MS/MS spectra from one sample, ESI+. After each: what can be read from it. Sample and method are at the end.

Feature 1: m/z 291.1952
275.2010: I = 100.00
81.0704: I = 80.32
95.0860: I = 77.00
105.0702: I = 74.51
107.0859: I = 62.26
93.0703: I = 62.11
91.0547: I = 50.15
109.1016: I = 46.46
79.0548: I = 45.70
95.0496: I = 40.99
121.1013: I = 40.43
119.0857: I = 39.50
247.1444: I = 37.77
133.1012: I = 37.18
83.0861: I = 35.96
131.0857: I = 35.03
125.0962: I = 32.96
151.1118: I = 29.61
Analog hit: FA 18:3;O2 | [M+H-H2O]+ | delta -2.0157 | -H2. Ion formula C18H27O3+. The scaffold is a hypothesis. Observed at 10.1 min.
Assigned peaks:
79.0548 C6H7+
81.0704 C6H9+
83.0861 C6H11+
91.0547 C7H7+
93.0703 C7H9+
95.0496 C6H7O+
95.0860 C7H11+
105.0702 C8H9+
107.0859 C8H11+
109.1016 C8H13+
119.0857 C9H11+
121.1013 C9H13+
125.0962 C8H13O+
131.0857 C10H11+
133.1012 C10H13+
151.1118 C10H15O+

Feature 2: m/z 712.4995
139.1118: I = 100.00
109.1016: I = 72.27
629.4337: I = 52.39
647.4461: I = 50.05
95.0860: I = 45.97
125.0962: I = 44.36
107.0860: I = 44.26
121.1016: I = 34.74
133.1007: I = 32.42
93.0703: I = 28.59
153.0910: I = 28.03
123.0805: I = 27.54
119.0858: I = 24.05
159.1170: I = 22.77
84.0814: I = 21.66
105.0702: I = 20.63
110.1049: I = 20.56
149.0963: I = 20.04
Ion formula C39H70NO10+; adduct and structure open. Confidence 0.94. Observed at 10.2 min.
Assigned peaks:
93.0703 C7H9+
95.0860 C7H11+
105.0702 C8H9+
107.0860 C8H11+
109.1016 C8H13+
119.0858 C9H11+
121.1016 C9H13+
123.0805 C8H11O+
125.0962 C8H13O+
133.1007 C10H13+
139.1118 C9H15O+
149.0963 C10H13O+
153.0910 C9H13O2+
159.1170 C12H15+

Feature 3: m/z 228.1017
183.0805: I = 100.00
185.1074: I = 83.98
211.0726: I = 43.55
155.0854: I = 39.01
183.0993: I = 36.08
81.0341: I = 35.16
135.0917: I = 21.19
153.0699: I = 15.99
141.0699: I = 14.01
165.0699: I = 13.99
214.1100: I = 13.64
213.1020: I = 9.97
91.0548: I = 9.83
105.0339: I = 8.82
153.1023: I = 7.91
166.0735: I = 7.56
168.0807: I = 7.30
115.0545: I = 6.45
Ion formula C14H14NO2+; adduct and structure open. Confidence 0.99. Observed at 10.2 min.
Assigned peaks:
81.0341 C5H5O+
91.0548 C7H7+
105.0339 C7H5O+
115.0545 C9H7+
141.0699 C11H9+ (C3H5NO2 lost)
153.0699 C12H9+ (C2H5NO2 lost)
155.0854 C12H11+ (C2H3NO2 lost)
165.0699 C13H9+ (CH5NO2 lost)
168.0807 C12H10N+ (C2H4O2 lost)
183.0805 C13H11O+ (CH3NO lost)

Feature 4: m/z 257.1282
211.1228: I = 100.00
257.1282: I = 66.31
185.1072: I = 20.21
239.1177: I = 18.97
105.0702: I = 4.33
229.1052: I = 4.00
Ion formula C15H17N2O2+; adduct and structure open. Confidence 1.00. Observed at 10.2 min.
Assigned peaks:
105.0702 C8H9+
185.1072 C12H13N2+ (C3H4O2 lost)
211.1228 C14H15N2+ (CH2O2 lost)
239.1177 C15H15N2O+ (H2O lost)
257.1282 C15H17N2O2+ (precursor)

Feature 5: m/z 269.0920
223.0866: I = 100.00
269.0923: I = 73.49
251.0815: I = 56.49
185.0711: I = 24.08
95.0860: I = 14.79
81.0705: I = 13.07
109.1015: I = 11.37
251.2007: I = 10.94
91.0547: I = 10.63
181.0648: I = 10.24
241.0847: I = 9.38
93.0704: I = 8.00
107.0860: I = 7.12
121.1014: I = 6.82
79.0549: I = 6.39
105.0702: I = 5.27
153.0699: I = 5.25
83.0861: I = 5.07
Ion C15H13N2O3+, likely [M+H]+ of C15H12N2O3; structure open. Confidence 0.98. Observed at 10.3 min.
Assigned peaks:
79.0549 C6H7+
91.0547 C7H7+
93.0704 C7H9+
105.0702 C8H9+
153.0699 C12H9+
181.0648 C13H9O+ (C2H4N2O2 lost)
185.0711 C11H9N2O+ (C4H4O2 lost)
223.0866 C14H11N2O+ (CH2O2 lost)
251.0815 C15H11N2O2+ (H2O lost)
269.0923 C15H13N2O3+ (precursor)
Candidates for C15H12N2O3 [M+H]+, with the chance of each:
4-oxo-4-(9H-pyrido[3,4-b]indol-1-yl)butanoic acid, O=C(O)CCC(=O)c1nccc2c1[nH]c1ccccc12 (43%)
4-oxo-4-(9H-pyrido[2,3-b]indol-6-yl)butanoic acid, O=C(O)CCC(=O)c1ccc2[nH]c3ncccc3c2c1 (5%)
not listed (52%)

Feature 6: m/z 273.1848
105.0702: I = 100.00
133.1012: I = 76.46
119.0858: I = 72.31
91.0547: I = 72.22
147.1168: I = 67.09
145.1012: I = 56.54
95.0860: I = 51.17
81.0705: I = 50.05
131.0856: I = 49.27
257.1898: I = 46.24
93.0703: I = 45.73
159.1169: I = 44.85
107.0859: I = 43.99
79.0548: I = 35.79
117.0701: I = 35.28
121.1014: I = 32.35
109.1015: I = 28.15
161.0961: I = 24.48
Ion formula C18H25O2+; adduct and structure open. Confidence 0.99. Observed at 10.5 min.
Assigned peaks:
79.0548 C6H7+
81.0705 C6H9+
91.0547 C7H7+
93.0703 C7H9+
95.0860 C7H11+
105.0702 C8H9+
107.0859 C8H11+
109.1015 C8H13+
117.0701 C9H9+
119.0858 C9H11+
121.1014 C9H13+
131.0856 C10H11+
133.1012 C10H13+
145.1012 C11H13+
147.1168 C11H15+
159.1169 C12H15+
161.0961 C11H13O+

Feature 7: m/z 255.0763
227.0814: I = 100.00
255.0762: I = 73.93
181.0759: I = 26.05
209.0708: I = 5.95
Ion formula C14H11N2O3+; adduct and structure open. Confidence 1.00. Observed at 10.5 min.
Assigned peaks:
181.0759 C12H9N2+ (C2H2O3 lost)
209.0708 C13H9N2O+ (CH2O2 lost)
227.0814 C13H11N2O2+ (CO lost)
255.0762 C14H11N2O3+ (precursor)

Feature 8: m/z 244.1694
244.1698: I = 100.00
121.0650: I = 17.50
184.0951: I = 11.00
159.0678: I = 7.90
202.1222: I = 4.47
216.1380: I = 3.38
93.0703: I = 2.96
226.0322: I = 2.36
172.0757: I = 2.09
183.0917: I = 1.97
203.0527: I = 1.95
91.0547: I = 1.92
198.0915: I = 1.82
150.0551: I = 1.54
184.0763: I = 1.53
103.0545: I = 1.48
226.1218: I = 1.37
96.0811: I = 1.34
Ion formula C16H22NO+; adduct and structure open. Confidence 0.91. Observed at 10.7 min.
Assigned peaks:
91.0547 C7H7+
93.0703 C7H9+
96.0811 C6H10N+
103.0545 C8H7+
121.0650 C8H9O+
159.0678 C10H9NO+•
172.0757 C11H10NO+ (C5H12 lost)
202.1222 C13H16NO+ (C3H6 lost)
216.1380 C14H18NO+ (C2H4 lost)
244.1698 C16H22NO+ (precursor)

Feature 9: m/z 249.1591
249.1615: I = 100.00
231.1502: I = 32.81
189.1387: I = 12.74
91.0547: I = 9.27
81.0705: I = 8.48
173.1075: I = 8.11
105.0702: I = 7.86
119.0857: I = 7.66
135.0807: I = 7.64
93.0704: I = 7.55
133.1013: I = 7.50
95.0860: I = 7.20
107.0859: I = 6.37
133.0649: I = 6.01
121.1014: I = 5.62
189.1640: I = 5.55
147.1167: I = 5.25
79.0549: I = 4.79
Best formula C14H20N2O2 as [M+H]+; not identified further. Observed at 10.7 min.
Assigned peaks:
79.0549 C6H7+
81.0705 C6H9+
91.0547 C7H7+
93.0704 C7H9+
95.0860 C7H11+
105.0702 C8H9+
107.0859 C8H11+
119.0857 C9H11+
121.1014 C9H13+
133.0649 C9H9O+
133.1013 C10H13+
135.0807 C9H11O+
147.1167 C11H15+
173.1075 C11H13N2+ (C3H8O2 lost)
189.1387 C12H17N2+ (C2H4O2 lost)
231.1502 C14H19N2O+ (H2O lost)
249.1615 C14H21N2O2+ (precursor)

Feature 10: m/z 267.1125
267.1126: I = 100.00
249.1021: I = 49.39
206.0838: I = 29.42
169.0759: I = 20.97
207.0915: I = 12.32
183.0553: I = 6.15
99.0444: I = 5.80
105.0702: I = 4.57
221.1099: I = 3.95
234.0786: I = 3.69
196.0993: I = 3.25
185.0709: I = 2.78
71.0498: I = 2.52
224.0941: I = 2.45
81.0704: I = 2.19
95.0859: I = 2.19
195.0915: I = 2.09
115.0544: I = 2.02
Ion C16H15N2O2+, likely [M+H]+ of C16H14N2O2; structure open. Confidence 0.85. Observed at 10.7 min.
Assigned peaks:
71.0498 C4H7O+
81.0704 C6H9+
99.0444 C5H7O2+
105.0702 C8H9+
115.0544 C9H7+
169.0759 C11H9N2+ (C5H6O2 lost)
183.0553 C11H7N2O+ (C5H8O lost)
185.0709 C11H9N2O+ (C5H6O lost)
195.0915 C13H11N2+ (C3H4O2 lost)
206.0838 C14H10N2+•
207.0915 C14H11N2+ (C2H4O2 lost)
249.1021 C16H13N2O+ (H2O lost)
267.1126 C16H15N2O2+ (precursor)
Candidates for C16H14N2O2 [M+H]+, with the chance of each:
CC(=O)CCC(=O)c1nccc2c1[nH]c1ccccc12 (in silico) (12%)
not listed (88%)

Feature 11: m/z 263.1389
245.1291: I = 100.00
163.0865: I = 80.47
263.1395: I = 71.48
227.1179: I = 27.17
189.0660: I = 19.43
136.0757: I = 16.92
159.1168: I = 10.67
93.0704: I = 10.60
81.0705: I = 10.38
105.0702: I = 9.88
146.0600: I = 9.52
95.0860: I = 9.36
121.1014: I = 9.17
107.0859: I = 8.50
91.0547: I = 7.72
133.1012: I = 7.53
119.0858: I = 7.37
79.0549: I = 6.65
Ion formula C14H19N2O3+; adduct and structure open. Confidence 0.91. Observed at 10.7 min.
Assigned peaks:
79.0549 C6H7+
81.0705 C6H9+
91.0547 C7H7+
93.0704 C7H9+
95.0860 C7H11+
105.0702 C8H9+
107.0859 C8H11+
119.0858 C9H11+
121.1014 C9H13+
133.1012 C10H13+
136.0757 C8H10NO+
146.0600 C9H8NO+
159.1168 C12H15+
163.0865 C9H11N2O+
189.0660 C10H9N2O2+ (C4H10O lost)
227.1179 C14H15N2O+ (2 H2O lost)
245.1291 C14H17N2O2+ (H2O lost)
263.1395 C14H19N2O3+ (precursor)

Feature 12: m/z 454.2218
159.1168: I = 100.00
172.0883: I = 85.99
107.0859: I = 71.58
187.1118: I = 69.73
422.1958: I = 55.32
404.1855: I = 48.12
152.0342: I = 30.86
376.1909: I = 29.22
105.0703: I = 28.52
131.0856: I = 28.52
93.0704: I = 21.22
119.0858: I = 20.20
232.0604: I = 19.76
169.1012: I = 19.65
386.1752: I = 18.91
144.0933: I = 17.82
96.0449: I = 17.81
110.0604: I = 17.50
Ion formula C26H32NO6+; adduct and structure open. Confidence 0.94. Observed at 10.8 min.
Assigned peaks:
93.0704 C7H9+
96.0449 C5H6NO+
105.0703 C8H9+
107.0859 C8H11+
110.0604 C6H8NO+
119.0858 C9H11+
131.0856 C10H11+
144.0933 C11H12+•
152.0342 C7H6NO3+
159.1168 C12H15+
169.1012 C13H13+
172.0883 C12H12O+•
187.1118 C13H15O+
232.0604 C12H10NO4+
376.1909 C24H26NO3+ (C2H6O3 lost)
386.1752 C25H24NO3+ (CH8O3 lost)
404.1855 C25H26NO4+ (CH6O2 lost)
422.1958 C25H28NO5+ (CH4O lost)

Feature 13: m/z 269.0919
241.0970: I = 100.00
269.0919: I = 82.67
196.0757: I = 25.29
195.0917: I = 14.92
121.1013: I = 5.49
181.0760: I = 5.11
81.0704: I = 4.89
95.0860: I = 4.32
Ion formula C15H13N2O3+; adduct and structure open. Confidence 1.00. Observed at 11.0 min.
Assigned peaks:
181.0760 C12H9N2+ (C3H4O3 lost)
195.0917 C13H11N2+ (C2H2O3 lost)
196.0757 C13H10NO+ (C2H3NO2 lost)
241.0970 C14H13N2O2+ (CO lost)
269.0919 C15H13N2O3+ (precursor)

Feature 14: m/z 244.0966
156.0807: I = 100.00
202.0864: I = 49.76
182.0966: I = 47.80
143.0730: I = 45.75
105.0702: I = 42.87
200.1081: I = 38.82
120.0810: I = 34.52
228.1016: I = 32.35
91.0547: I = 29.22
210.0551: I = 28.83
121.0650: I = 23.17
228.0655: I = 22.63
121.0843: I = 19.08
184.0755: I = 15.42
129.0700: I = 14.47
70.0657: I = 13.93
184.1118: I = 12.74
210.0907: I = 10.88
Ion formula C14H14NO3+; adduct and structure open. Confidence 0.94. Observed at 11.1 min.
Assigned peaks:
70.0657 C4H8N+
91.0547 C7H7+
105.0702 C8H9+
120.0810 C8H10N+
121.0650 C8H9O+
129.0700 C10H9+
143.0730 C10H9N+•
156.0807 C11H10N+ (C3H4O3 lost)
182.0966 C13H12N+ (CH2O3 lost)
184.0755 C12H10NO+ (C2H4O2 lost)
200.1081 C13H14NO+ (CO2 lost)
202.0864 C12H12NO2+ (C2H2O lost)
210.0551 C13H8NO2+ (CH6O lost)
228.0655 C13H10NO3+ (CH4 lost)

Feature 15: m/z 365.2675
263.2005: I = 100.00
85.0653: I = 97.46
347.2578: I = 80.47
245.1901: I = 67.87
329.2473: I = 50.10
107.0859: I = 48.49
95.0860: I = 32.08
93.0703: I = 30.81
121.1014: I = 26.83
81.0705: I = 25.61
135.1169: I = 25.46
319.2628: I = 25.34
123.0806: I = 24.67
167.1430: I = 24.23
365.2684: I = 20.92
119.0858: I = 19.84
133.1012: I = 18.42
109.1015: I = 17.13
Ion formula C22H37O4+; adduct and structure open. Confidence 0.92. Observed at 11.1 min.
Assigned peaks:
81.0705 C6H9+
85.0653 C5H9O+
93.0703 C7H9+
95.0860 C7H11+
107.0859 C8H11+
109.1015 C8H13+
119.0858 C9H11+
121.1014 C9H13+
123.0806 C8H11O+
133.1012 C10H13+
135.1169 C10H15+
167.1430 C11H19O+
245.1901 C17H25O+
263.2005 C17H27O2+
319.2628 C21H35O2+ (CH2O2 lost)
329.2473 C22H33O2+ (2 H2O lost)
347.2578 C22H35O3+ (H2O lost)
365.2684 C22H37O4+ (precursor)

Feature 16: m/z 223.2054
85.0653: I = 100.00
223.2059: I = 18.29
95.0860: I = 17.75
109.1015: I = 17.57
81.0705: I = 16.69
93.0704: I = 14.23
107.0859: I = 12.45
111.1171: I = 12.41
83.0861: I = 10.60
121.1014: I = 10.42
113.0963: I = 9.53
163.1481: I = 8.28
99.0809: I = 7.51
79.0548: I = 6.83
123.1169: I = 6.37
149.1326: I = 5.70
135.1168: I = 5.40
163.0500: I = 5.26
Ion formula C15H27O+; adduct and structure open. Confidence 1.00. Observed at 11.1 min.
Assigned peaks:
79.0548 C6H7+
81.0705 C6H9+
83.0861 C6H11+
85.0653 C5H9O+
93.0704 C7H9+
95.0860 C7H11+
99.0809 C6H11O+
107.0859 C8H11+
109.1015 C8H13+
111.1171 C8H15+
113.0963 C7H13O+
121.1014 C9H13+
123.1169 C9H15+
135.1168 C10H15+ (C5H12O lost)
149.1326 C11H17+ (C4H10O lost)
163.1481 C12H19+ (C3H8O lost)
223.2059 C15H27O+ (precursor)

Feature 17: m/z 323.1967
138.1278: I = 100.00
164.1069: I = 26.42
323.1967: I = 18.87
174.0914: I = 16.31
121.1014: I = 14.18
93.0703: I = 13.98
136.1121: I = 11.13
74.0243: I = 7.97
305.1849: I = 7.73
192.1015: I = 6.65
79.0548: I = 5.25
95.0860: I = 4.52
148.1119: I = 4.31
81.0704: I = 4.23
Tentative composition C17H27N2O4+. Confidence 0.65. Observed at 11.3 min.
Assigned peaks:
74.0243 C2H4NO2+
79.0548 C6H7+
81.0704 C6H9+
93.0703 C7H9+
95.0860 C7H11+
121.1014 C9H13+
136.1121 C9H14N+
138.1278 C9H16N+
148.1119 C10H14N+
164.1069 C10H14NO+
174.0914 C11H12NO+
192.1015 C11H14NO2+
323.1967 C17H27N2O4+ (precursor)

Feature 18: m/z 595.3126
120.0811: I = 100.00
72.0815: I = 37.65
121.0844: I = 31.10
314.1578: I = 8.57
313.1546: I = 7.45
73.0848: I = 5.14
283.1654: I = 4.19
Ion formula C32H43N4O7+; adduct and structure open. Class: Carboxylic acids and derivatives. Another ion of the same compound would help confirm this. Confidence 0.96. Observed at 11.3 min.
Assigned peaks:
72.0815 C4H10N+
120.0811 C8H10N+
283.1654 C14H23N2O4+
313.1546 C18H21N2O3+

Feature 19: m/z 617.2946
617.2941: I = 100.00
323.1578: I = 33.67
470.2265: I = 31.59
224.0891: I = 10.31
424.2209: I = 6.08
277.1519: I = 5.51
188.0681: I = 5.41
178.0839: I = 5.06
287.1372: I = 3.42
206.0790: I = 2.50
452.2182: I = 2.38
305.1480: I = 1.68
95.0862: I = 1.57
Ion C32H42N4NaO7+, likely [M+Na]+ of C32H42N4O7; structure open. Class: Carboxylic acids and derivatives. Confidence 0.97. Observed at 11.3 min.
Assigned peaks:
95.0862 C7H11+
178.0839 C8H13NNaO2+
188.0681 C9H11NNaO2+
206.0790 C9H13NNaO3+
224.0891 C9H15NNaO4+
287.1372 C14H20N2NaO3+
305.1480 C14H22N2NaO4+
323.1578 C14H24N2NaO5+
424.2209 C22H31N3NaO4+
452.2182 C25H30N3O5+
470.2265 C23H33N3NaO6+
617.2941 C32H42N4NaO7+ (precursor)

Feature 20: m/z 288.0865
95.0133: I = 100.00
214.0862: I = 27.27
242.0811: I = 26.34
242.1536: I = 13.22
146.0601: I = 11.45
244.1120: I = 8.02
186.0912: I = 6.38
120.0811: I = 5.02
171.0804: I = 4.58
Ion C15H14NO5+, likely [M+H]+ of C15H13NO5; structure open. Class: Carboxylic acids and derivatives. Confidence 0.98. Observed at 11.3 min.
Assigned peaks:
95.0133 C5H3O2+
120.0811 C8H10N+
146.0601 C9H8NO+
171.0804 C12H11O+
186.0912 C12H12NO+
214.0862 C13H12NO2+ (C2H2O3 lost)
242.0811 C14H12NO3+ (CH2O2 lost)
Candidates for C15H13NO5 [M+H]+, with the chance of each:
O=C(NC(Cc1ccccc1)C(=O)O)C(=O)c1ccco1 (in silico) (12%)
O=C(O)C(=O)C(Cc1ccccc1)NC(=O)c1ccco1 (in silico) (5%)
not listed (83%)

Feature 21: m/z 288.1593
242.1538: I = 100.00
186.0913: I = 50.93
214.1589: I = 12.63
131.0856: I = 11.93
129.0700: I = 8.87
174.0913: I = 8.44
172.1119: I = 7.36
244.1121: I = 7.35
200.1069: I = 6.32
Ion C17H22NO3+, likely [M+H]+ of C17H21NO3; structure open. Class: Carboxylic acids and derivatives. Confidence 0.95. Observed at 11.4 min.
Assigned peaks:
129.0700 C10H9+
131.0856 C10H11+
172.1119 C12H14N+
174.0913 C11H12NO+
186.0913 C12H12NO+
200.1069 C13H14NO+ (C4H8O2 lost)
214.1589 C15H20N+ (C2H2O3 lost)
242.1538 C16H20NO+ (CH2O2 lost)

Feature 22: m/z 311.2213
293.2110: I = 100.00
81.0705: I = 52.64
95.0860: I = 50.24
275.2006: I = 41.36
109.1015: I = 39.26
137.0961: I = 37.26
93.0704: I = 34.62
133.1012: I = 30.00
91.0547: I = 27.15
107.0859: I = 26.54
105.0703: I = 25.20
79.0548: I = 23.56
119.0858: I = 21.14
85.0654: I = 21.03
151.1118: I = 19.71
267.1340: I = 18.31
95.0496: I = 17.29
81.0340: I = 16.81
Ion formula C18H31O4+; adduct and structure open. Confidence 1.00. Observed at 11.5 min.
Assigned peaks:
79.0548 C6H7+
81.0340 C5H5O+
81.0705 C6H9+
85.0654 C5H9O+
91.0547 C7H7+
93.0704 C7H9+
95.0496 C6H7O+
95.0860 C7H11+
105.0703 C8H9+
107.0859 C8H11+
109.1015 C8H13+
119.0858 C9H11+
133.1012 C10H13+
137.0961 C9H13O+
151.1118 C10H15O+
275.2006 C18H27O2+ (2 H2O lost)
293.2110 C18H29O3+ (H2O lost)

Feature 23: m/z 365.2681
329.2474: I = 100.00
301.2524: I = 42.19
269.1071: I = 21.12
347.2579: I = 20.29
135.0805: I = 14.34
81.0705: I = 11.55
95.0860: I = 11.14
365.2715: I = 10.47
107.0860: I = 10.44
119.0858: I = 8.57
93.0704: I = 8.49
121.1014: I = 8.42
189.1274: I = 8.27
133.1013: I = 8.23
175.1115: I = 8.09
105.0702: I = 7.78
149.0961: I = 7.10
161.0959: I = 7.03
Ion formula C22H37O4+; adduct and structure open. Confidence 1.00. Observed at 11.6 min.
Assigned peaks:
81.0705 C6H9+
93.0704 C7H9+
95.0860 C7H11+
105.0702 C8H9+
107.0860 C8H11+
119.0858 C9H11+
121.1014 C9H13+
133.1013 C10H13+
135.0805 C9H11O+
149.0961 C10H13O+
161.0959 C11H13O+
175.1115 C12H15O+
189.1274 C13H17O+
301.2524 C21H33O+ (CH2O2 + H2O lost)
329.2474 C22H33O2+ (2 H2O lost)
347.2579 C22H35O3+ (H2O lost)
365.2715 C22H37O4+ (precursor)

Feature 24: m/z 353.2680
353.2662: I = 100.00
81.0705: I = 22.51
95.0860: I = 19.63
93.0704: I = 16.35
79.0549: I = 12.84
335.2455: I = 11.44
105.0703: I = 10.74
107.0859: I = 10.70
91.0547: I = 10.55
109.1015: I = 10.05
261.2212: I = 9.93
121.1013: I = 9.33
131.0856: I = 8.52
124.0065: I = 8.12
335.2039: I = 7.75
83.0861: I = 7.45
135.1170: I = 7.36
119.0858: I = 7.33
Tentative: MG 18:3 (C21H36O4, [M+H]+). Belongs to monoacylglycerol. Observed at 11.6 min.
Assigned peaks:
79.0549 C6H7+
81.0705 C6H9+
83.0861 C6H11+
91.0547 C7H7+
93.0704 C7H9+
95.0860 C7H11+
105.0703 C8H9+
107.0859 C8H11+
109.1015 C8H13+
119.0858 C9H11+
121.1013 C9H13+
131.0856 C10H11+
135.1170 C10H15+
261.2212 C18H29O+ (C3H8O3 lost)
353.2662 C21H37O4+ (precursor)

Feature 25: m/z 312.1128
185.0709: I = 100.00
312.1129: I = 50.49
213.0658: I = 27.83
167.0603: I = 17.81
Ion C20H14N3O+, likely [M+H]+ of C20H13N3O; structure open. Confidence 0.99. Observed at 11.9 min.
Assigned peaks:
167.0603 C11H7N2+
185.0709 C11H9N2O+
312.1129 C20H14N3O+ (precursor)
Candidates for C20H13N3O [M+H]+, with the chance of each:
(1H-Indol-3-yl)(9H-pyrido[3,4-b]indol-1-yl)methanone, O=C(c1c[nH]c2ccccc12)c1nccc2c1[nH]c1ccccc12 (16%)
Marinoquinoline F, O=C(c1c[nH]c2ccccc12)c1nc2ccccc2c2cc[nH]c12 (10%)
not listed (74%)

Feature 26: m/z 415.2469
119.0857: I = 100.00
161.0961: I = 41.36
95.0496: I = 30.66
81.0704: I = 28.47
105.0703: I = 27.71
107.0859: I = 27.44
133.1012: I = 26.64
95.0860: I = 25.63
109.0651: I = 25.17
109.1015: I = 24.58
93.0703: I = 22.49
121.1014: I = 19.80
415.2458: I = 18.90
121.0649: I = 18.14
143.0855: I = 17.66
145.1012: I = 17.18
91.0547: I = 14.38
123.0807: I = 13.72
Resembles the [M+H]+ spectrum of Atranone B (COC1=C(C(C)C)C2CC=C(C)C3OC(C)(O)C4C(=O)OC(=C(C)CCC2(C)OC1=O)C34, m/z 447.2377); the precursor differs by -O2. So [M+H]+ of C25H34O5. The scaffold is a hypothesis. Observed at 12.2 min.
Assigned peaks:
81.0704 C6H9+
91.0547 C7H7+
93.0703 C7H9+
95.0496 C6H7O+
95.0860 C7H11+
105.0703 C8H9+
107.0859 C8H11+
109.0651 C7H9O+
109.1015 C8H13+
119.0857 C9H11+
121.0649 C8H9O+
121.1014 C9H13+
123.0807 C8H11O+
133.1012 C10H13+
143.0855 C11H11+
145.1012 C11H13+
161.0961 C11H13O+
415.2458 C25H35O5+ (precursor)

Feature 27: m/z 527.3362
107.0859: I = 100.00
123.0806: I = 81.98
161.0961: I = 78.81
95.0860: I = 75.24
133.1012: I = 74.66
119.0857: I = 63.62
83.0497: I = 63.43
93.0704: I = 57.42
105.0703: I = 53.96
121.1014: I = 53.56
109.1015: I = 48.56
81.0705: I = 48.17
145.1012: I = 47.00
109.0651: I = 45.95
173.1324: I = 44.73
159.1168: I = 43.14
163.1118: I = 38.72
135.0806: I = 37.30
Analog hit: Cucurbitacin IIb | CC(C)(O)CCC(=O)C(C)(O)C1C(O)CC2(C)C3CC=C4C(CC(O)C(O)C4(C)C)C3(C)C(=O)CC12C | [M+H-2H2O]+ | delta +42.0106 | +C2H2O. That gives C32H47O6+. The scaffold is a hypothesis. Observed at 12.3 min.
Assigned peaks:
81.0705 C6H9+
83.0497 C5H7O+
93.0704 C7H9+
95.0860 C7H11+
105.0703 C8H9+
107.0859 C8H11+
109.0651 C7H9O+
109.1015 C8H13+
119.0857 C9H11+
121.1014 C9H13+
123.0806 C8H11O+
133.1012 C10H13+
135.0806 C9H11O+
145.1012 C11H13+
159.1168 C12H15+
161.0961 C11H13O+
163.1118 C11H15O+
173.1324 C13H17+

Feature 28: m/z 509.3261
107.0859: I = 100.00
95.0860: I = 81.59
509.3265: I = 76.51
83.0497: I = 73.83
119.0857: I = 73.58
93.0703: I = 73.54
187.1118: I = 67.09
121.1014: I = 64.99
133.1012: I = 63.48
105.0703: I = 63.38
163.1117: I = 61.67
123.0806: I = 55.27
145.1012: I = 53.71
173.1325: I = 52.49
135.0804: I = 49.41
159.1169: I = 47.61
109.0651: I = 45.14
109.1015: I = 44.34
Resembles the [M+H-H2O]+ spectrum of Alisol F 24-acetate (CC(=O)OC(C1CC(C)C2=C3CC(O)C4C5(C)CCC(=O)C(C)(C)C5CCC4(C)C3(C)CC2O1)C(C)(C)O, m/z 513.3575); the precursor differs by -H4. Ion formula C32H45O5+. The formula is firmer than the structure. Observed at 12.3 min.
Assigned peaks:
83.0497 C5H7O+
93.0703 C7H9+
95.0860 C7H11+
105.0703 C8H9+
107.0859 C8H11+
109.1015 C8H13+
119.0857 C9H11+
121.1014 C9H13+
123.0806 C8H11O+
133.1012 C10H13+
145.1012 C11H13+
159.1169 C12H15+
163.1117 C11H15O+
173.1325 C13H17+
509.3265 C32H45O5+ (precursor)

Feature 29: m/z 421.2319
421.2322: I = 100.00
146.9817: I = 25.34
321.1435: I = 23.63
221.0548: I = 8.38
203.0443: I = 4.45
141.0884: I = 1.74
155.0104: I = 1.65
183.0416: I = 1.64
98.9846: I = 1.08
Ion C18H39NaO7P+, likely [M+Na]+ of C18H39O7P; structure open. Class: Organic phosphoric acids and derivatives. Confidence 1.00. Observed at 12.3 min.
Assigned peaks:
141.0884 C6H14NaO2+
146.9817 C2H5NaO4P+
203.0443 C6H13NaO4P+
221.0548 C6H15NaO5P+
321.1435 C12H27NaO6P+
421.2322 C18H39NaO7P+ (precursor)
Candidates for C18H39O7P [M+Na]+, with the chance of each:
Tri(butoxyethyl)phosphate, CCCCOCCOP(=O)(OCCOCCCC)OCCOCCCC (17%)
not listed (83%)

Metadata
Instrument: Q Exactive
Extract: methanol
Medium: YMS
Run type: medium control
Title: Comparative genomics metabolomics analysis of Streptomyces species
